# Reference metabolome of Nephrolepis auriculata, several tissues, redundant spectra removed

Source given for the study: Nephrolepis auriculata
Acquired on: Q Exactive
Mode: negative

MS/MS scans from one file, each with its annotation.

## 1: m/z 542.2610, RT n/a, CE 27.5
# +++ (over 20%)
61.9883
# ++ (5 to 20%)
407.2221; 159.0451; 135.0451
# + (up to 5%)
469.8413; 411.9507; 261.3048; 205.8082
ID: Unassigned.

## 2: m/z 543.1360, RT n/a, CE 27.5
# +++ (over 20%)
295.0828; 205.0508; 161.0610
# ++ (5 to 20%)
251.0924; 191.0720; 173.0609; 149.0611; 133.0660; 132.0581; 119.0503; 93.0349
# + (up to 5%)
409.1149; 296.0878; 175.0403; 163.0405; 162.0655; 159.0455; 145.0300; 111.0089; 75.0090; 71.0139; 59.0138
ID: Ion formula C23H27O15-; adduct and structure open. Estimated probability 0.91.
Peaks: 75.0090: C2H3O3-; 93.0349: C6H5O-; 111.0089: C5H3O3-; 119.0503: C8H7O-; 133.0660: C9H9O-; 145.0300: C9H5O2-; 149.0611: C9H9O2-; 161.0610: C10H9O2-; 173.0609: C11H9O2-; 191.0720: C11H11O3-; 205.0508: C11H9O4-; 251.0924: C13H15O5-; 295.0828: C14H15O7-

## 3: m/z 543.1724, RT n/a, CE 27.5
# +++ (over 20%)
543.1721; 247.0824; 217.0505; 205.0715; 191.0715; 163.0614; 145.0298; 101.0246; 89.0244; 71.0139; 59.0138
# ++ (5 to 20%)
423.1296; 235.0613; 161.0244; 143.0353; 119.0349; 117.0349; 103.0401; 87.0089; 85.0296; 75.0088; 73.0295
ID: C24H31O14-; most likely C24H32O14 as [M-H]-. No structure assigned. Estimated probability 0.99.
Peaks: 59.0138: C2H3O2-; 71.0139: C3H3O2-; 73.0295: C3H5O2-; 75.0088: C2H3O3-; 85.0296: C4H5O2-; 87.0089: C3H3O3-; 89.0244: C3H5O3-; 101.0246: C4H5O3-; 103.0401: C4H7O3-; 117.0349: C8H5O-; 119.0349: C4H7O4-; 143.0353: C6H7O4-; 145.0298: C9H5O2-; 161.0244: C9H5O3-; 163.0614: C6H11O5-; 191.0715: C11H11O3-; 205.0715: C8H13O6-; 217.0505: C12H9O4-; 235.0613: C12H11O5-; 247.0824: C10H15O7-; 543.1721: C24H31O14- precursor

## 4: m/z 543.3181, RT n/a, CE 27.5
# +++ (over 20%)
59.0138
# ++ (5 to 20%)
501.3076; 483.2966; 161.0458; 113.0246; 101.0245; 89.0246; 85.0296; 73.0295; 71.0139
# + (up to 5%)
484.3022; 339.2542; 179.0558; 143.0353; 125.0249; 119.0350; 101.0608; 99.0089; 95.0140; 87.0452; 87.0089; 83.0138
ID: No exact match. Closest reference: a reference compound, C=C1C(OC2OC(CO)C(O)C(O)C2O)CC2C(C)(C)C(O)CCC2(C)C1CCC(C)=CCO ([M+HCOO]- 529.3018), shifted by +14.0157 (+CH2). Likely C27H46O8, observed as [M+HCOO]-. Most simply one more CH2 (methylated form or homolog), position undetermined. The scaffold is a hypothesis.
Peaks: 59.0138: C2H3O2-; 71.0139: C3H3O2-; 73.0295: C3H5O2-; 83.0138: C4H3O2-; 85.0296: C4H5O2-; 87.0089: C3H3O3-; 87.0452: C4H7O2-; 89.0246: C3H5O3-; 95.0140: C5H3O2-; 99.0089: C4H3O3-; 101.0245: C4H5O3-; 113.0246: C5H5O3-; 119.0350: C4H7O4-; 143.0353: C6H7O4-; 161.0458: C6H9O5-; 179.0558: C6H11O6-; 483.2966: C26H43O8- (loss of C2H4O2)

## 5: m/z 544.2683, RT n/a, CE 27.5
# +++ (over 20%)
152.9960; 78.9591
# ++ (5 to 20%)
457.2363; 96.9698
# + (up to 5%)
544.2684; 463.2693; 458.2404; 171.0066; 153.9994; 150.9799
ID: Lipid LPS 20:4 (C26H44NO9P, [M-H]-); chains and positions are not fixed. Estimated probability 0.96.
Peaks: 78.9591: O3P-; 96.9698: H2O4P-; 152.9960: C3H6O5P-; 457.2363: C23H38O7P- (loss of C3H5NO2); 544.2684: C26H43NO9P- precursor

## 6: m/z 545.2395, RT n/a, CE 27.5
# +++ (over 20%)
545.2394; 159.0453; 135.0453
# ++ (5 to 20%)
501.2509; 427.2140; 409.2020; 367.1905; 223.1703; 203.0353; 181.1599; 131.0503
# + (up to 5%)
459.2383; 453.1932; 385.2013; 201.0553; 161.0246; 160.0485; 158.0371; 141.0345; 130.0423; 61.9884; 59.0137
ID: C29H37O10-; most likely C29H38O10 as [M-H]-. No structure assigned. Estimated probability 0.92.
Peaks: 131.0503: C9H7O-; 135.0453: C8H7O2-; 159.0453: C10H7O2-; 181.1599: C12H21O-; 203.0353: C11H7O4-; 223.1703: C14H23O2-; 427.2140: C25H31O6-; 501.2509: C28H37O8- (loss of CO2); 545.2394: C29H37O10- precursor

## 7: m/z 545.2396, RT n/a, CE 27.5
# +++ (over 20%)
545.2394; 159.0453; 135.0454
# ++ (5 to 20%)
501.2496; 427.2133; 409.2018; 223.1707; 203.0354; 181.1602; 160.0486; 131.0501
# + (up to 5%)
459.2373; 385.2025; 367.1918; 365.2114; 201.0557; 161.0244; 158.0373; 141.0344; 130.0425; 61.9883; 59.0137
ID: C29H37O10-; most likely C29H38O10 as [M-H]-. No structure assigned. Estimated probability 0.92.
Peaks: 59.0137: C2H3O2-; 131.0501: C9H7O-; 135.0454: C8H7O2-; 159.0453: C10H7O2-; 181.1602: C12H21O-; 203.0354: C11H7O4-; 223.1707: C14H23O2-; 367.1918: C23H27O4-; 427.2133: C25H31O6-; 501.2496: C28H37O8- (loss of CO2); 545.2394: C29H37O10- precursor

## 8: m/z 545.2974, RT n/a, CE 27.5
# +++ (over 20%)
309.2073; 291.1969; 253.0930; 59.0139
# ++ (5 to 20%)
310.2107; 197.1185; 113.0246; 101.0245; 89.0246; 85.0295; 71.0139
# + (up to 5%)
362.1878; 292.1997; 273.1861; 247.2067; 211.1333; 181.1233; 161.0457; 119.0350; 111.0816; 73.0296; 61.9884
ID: Ion formula C27H45O11-; adduct and structure open. Estimated probability 0.96.
Peaks: 59.0139: C2H3O2-; 71.0139: C3H3O2-; 85.0295: C4H5O2-; 89.0246: C3H5O3-; 101.0245: C4H5O3-; 111.0816: C7H11O-; 113.0246: C5H5O3-; 161.0457: C6H9O5-; 197.1185: C11H17O3-; 253.0930: C9H17O8-; 291.1969: C18H27O3-; 309.2073: C18H29O4-
